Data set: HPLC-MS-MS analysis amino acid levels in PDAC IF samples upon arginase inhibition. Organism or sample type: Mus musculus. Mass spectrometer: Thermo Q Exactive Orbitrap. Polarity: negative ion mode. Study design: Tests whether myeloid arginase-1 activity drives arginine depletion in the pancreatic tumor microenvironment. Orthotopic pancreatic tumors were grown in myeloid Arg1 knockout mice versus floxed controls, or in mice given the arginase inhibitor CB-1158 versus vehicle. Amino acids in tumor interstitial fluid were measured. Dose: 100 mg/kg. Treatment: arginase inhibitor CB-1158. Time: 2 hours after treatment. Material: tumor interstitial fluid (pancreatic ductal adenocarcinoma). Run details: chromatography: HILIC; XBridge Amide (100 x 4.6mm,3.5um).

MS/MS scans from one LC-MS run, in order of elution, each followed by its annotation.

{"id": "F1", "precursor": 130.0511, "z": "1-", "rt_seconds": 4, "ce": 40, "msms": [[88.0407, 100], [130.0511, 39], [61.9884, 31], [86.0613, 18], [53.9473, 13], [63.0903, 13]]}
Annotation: The ion is C5H8NO3-. Likely class: Carboxylic acids and derivatives. Estimated probability 0.98.
Assigned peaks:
  130.0511: precursor
  88.0407: C3H6NO2- loss of C2H2O
  86.0613: C4H8NO- loss of CO2

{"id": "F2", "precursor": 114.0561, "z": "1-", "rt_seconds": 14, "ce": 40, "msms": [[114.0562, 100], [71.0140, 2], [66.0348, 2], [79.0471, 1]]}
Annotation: The ion is C5H8NO2-. Estimated probability 0.91.
Assigned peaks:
  114.0562: precursor
  71.0140: C3H3O2- loss of C2H5N
  66.0348: C4H4N- loss of CH4O2

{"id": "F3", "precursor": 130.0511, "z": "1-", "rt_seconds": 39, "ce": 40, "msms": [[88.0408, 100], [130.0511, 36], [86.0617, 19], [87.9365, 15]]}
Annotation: The ion is C5H8NO3-. Estimated probability 0.94.
Assigned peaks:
  130.0511: precursor
  88.0408: C3H6NO2- loss of C2H2O
  86.0617: C4H8NO- loss of CO2

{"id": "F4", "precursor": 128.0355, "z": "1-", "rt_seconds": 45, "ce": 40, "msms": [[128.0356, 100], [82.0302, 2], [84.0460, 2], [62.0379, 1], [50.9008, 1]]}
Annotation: The ion is C5H6NO3-. Estimated probability 1.00.
Assigned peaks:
  128.0356: precursor
  84.0460: C4H6NO- loss of CO2
  82.0302: C4H4NO- loss of CH2O2

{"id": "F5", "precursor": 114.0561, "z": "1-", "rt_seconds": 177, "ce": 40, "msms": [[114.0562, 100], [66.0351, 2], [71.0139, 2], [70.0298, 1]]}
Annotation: Ion C5H8NO2-, likely [M-H]- of C5H9NO2; structure open. Likely class: Carboxylic acids and derivatives. Estimated probability 0.99.
Assigned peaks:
  114.0562: precursor
  71.0139: C3H3O2- loss of C2H5N
  70.0298: C3H4NO- loss of C2H4O
  66.0351: C4H4N- loss of CH4O2
Ranked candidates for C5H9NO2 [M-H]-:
  Proline, O=C(O)C1CCCN1: 16%
  2-(ethenylamino)propanoic acid, C=CNC(C)C(=O)O: 13%
  4-methylazetidine-2-carboxylic acid, CC1CC(C(=O)O)N1: 12%
  3-aminocyclobutane-1-carboxylic acid, NC1CC(C(=O)O)C1: 8%
  1-methylazetidine-2-carboxylic acid, CN1CCC1C(=O)O: 6%
  not listed: 45%

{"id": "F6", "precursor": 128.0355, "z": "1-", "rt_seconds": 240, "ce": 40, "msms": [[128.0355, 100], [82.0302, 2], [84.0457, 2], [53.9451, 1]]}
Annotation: The ion is C5H6NO3-. Estimated probability 1.00.
Assigned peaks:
  128.0355: precursor
  84.0457: C4H6NO- loss of CO2
  82.0302: C4H4NO- loss of CH2O2

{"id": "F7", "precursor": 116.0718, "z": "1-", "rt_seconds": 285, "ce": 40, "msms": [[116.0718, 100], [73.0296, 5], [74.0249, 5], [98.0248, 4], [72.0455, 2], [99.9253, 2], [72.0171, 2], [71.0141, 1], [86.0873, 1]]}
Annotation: The ion is C5H10NO2-. Estimated probability 1.00.
Assigned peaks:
  116.0718: precursor
  74.0249: C2H4NO2- loss of C3H6
  73.0296: C3H5O2- loss of C2H5N
  72.0455: C3H6NO- loss of C2H4O
  71.0141: C3H3O2- loss of C2H7N

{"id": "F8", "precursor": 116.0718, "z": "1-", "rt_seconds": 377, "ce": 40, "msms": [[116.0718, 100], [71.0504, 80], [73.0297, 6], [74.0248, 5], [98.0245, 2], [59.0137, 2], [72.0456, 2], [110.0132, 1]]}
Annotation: The ion is C5H10NO2-. Estimated probability 1.00.
Assigned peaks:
  116.0718: precursor
  74.0248: C2H4NO2- loss of C3H6
  73.0297: C3H5O2- loss of C2H5N
  71.0504: C4H7O- loss of CH3NO

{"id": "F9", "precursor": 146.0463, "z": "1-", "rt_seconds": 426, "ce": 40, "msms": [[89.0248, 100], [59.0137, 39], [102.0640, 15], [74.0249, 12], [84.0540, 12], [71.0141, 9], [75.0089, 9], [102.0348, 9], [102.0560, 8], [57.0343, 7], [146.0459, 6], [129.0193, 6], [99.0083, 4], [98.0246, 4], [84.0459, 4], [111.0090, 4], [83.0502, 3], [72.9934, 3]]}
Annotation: The ion is C5H8NO4-. Likely class: Carboxylic acids and derivatives. Estimated probability 0.99.
Assigned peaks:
  146.0459: precursor
  129.0193: C5H5O4- loss of NH3
  102.0560: C4H8NO2- loss of CO2
  99.0083: C4H3O3- loss of CH5NO
  89.0248: C3H5O3- loss of C2H3NO
  75.0089: C2H3O3- loss of C3H5NO
  74.0249: C2H4NO2- loss of C3H4O2
  71.0141: C3H3O2- loss of C2H5NO2
  59.0137: C2H3O2- loss of C3H5NO2
  57.0343: C3H5O- loss of C2H3NO3

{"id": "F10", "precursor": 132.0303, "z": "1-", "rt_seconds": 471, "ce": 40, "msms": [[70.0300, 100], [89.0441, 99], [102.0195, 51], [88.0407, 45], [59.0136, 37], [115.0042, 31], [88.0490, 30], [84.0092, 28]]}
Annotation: Ion C4H6NO4-, likely [M-H]- of C4H7NO4; structure open. Estimated probability 0.96.
Assigned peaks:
  115.0042: C4H3O4- loss of NH3
  102.0195: C3H4NO3- loss of CH2O
  88.0407: C3H6NO2- loss of CO2
  84.0092: C3H2NO2- loss of CH4O2
  70.0300: C3H4NO- loss of CH2O3
  59.0136: C2H3O2- loss of C2H3NO2
Ranked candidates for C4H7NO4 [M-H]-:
  Iminodiacetic acid, O=C(O)CNCC(=O)O: 43%
  2-hydroxy-1,3-oxazolidine-4-carboxylic acid, O=C(O)C1COC(O)N1: 5%
  3-amino-4-hydroxy-2-oxobutanoic acid, NC(CO)C(=O)C(=O)O: 3%
  not listed: 49%

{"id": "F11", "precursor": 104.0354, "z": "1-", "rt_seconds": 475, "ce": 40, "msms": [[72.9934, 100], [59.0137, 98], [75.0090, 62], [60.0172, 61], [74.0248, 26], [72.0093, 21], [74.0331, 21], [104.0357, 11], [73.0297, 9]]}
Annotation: Ion C3H6NO3-, likely [M-H]- of C3H7NO3; structure open. Estimated probability 0.98.
Assigned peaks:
  104.0357: precursor
  75.0090: C2H3O3- loss of CH3N
  74.0248: C2H4NO2- loss of CH2O
  72.9934: C2HO3- loss of CH5N
  72.0093: C2H2NO2- loss of CH4O
  59.0137: C2H3O2- loss of CH3NO

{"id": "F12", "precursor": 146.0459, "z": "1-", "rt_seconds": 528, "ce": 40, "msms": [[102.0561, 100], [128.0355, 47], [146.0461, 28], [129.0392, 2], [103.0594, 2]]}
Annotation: The ion is C5H8NO4-. Likely class: Carboxylic acids and derivatives. Estimated probability 1.00.
Assigned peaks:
  146.0461: precursor
  128.0355: C5H6NO3- loss of H2O
  102.0561: C4H8NO2- loss of CO2

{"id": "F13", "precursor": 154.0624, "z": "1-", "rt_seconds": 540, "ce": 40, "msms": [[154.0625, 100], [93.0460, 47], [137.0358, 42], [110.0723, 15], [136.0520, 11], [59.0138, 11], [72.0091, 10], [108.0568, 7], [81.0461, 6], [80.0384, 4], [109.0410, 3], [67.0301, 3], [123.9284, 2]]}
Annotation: [M-H]-, C6H9N3O2, NC(Cc1cnc[nH]1)C(=O)O, histidine [level 2].
Assigned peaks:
  154.0625: precursor
  137.0358: C6H5N2O2- loss of NH3
  136.0520: C6H6N3O- loss of H2O
  110.0723: C5H8N3- loss of CO2
  109.0410: C5H5N2O- loss of CH3NO
  108.0568: C5H6N3- loss of CH2O2
  93.0460: C5H5N2- loss of CH3NO2
  81.0461: C4H5N2- from *Cc1cnc[nH]1
  72.0091: C2H2NO2- loss of C4H6N2
  67.0301: C3H3N2- loss of C3H5NO2

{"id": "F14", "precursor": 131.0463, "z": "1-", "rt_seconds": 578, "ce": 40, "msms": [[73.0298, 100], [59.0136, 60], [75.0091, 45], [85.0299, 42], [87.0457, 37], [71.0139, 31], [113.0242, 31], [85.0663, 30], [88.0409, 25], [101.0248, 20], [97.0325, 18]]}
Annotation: Ion C4H7N2O3-, likely [M-H]- of C4H8N2O3; structure open. Likely class: Carboxylic acids and derivatives. Estimated probability 0.99.
Assigned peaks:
  88.0409: C3H6NO2- loss of HNCO
  75.0091: C2H3O3- loss of C2H4N2
  73.0298: C3H5O2- loss of CH2N2O
  71.0139: C3H3O2- loss of CH4N2O
  59.0136: C2H3O2- loss of C2H4N2O

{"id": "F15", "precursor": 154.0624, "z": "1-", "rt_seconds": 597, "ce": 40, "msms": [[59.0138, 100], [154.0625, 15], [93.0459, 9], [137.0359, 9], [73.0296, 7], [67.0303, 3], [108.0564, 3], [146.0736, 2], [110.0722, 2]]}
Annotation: The ion is C6H8N3O2-. Likely class: Carboxylic acids and derivatives. Estimated probability 0.99.
Assigned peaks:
  154.0625: precursor
  137.0359: C6H5N2O2- loss of NH3
  93.0459: C5H5N2- loss of CH3NO2
  73.0296: C3H5O2- loss of C3H3N3
  59.0138: C2H3O2- loss of C4H5N3

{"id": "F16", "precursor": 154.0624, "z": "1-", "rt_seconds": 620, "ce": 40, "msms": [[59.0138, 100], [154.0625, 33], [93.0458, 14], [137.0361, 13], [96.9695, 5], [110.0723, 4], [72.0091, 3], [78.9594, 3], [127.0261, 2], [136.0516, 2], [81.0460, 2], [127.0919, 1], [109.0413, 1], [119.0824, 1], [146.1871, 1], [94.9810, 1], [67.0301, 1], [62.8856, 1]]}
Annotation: The ion is C6H8N3O2-. Likely class: Carboxylic acids and derivatives. Estimated probability 1.00.
Assigned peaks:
  154.0625: precursor
  137.0361: C6H5N2O2- loss of NH3
  93.0458: C5H5N2- loss of CH3NO2
  59.0138: C2H3O2- loss of C4H5N3

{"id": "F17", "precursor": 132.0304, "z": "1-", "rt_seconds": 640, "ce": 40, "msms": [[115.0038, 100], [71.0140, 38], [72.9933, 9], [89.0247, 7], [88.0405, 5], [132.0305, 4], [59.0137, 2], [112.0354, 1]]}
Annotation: [M-H]- of C4H7NO4: Aspartic acid, NC(CC(=O)O)C(=O)O. Estimated probability 0.95.
Assigned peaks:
  132.0305: precursor
  115.0038: C4H3O4- loss of NH3
  89.0247: C3H5O3- loss of HNCO
  88.0405: C3H6NO2- loss of CO2
  72.9933: C2HO3- loss of C2H5NO
  71.0140: C3H3O2- loss of CH3NO2
Ranked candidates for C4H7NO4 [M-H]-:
  Aspartic acid, NC(CC(=O)O)C(=O)O: 95%
  not listed: 5%

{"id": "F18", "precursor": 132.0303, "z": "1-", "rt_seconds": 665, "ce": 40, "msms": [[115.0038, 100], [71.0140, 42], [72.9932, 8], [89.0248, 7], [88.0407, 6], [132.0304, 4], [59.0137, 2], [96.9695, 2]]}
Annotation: The ion is C4H6NO4-. Likely class: Carboxylic acids and derivatives. Estimated probability 1.00.
Assigned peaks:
  132.0304: precursor
  115.0038: C4H3O4- loss of NH3
  89.0248: C3H5O3- loss of HNCO
  88.0407: C3H6NO2- loss of CO2
  72.9932: C2HO3- loss of C2H5NO
  71.0140: C3H3O2- loss of CH3NO2

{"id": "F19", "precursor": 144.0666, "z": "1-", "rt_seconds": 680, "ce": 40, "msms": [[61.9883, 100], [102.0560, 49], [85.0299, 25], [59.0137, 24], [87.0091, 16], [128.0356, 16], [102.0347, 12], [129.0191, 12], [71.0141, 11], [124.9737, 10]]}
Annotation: Ion formula probably C6H10NO3-. Estimated probability 0.82.
Assigned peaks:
  128.0356: C5H6NO3- loss of CH4
  102.0560: C4H8NO2- loss of C2H2O
  87.0091: C3H3O3- loss of C3H7N
  85.0299: C4H5O2- loss of C2H5NO
  71.0141: C3H3O2- loss of C3H7NO
  59.0137: C2H3O2- loss of C4H7NO
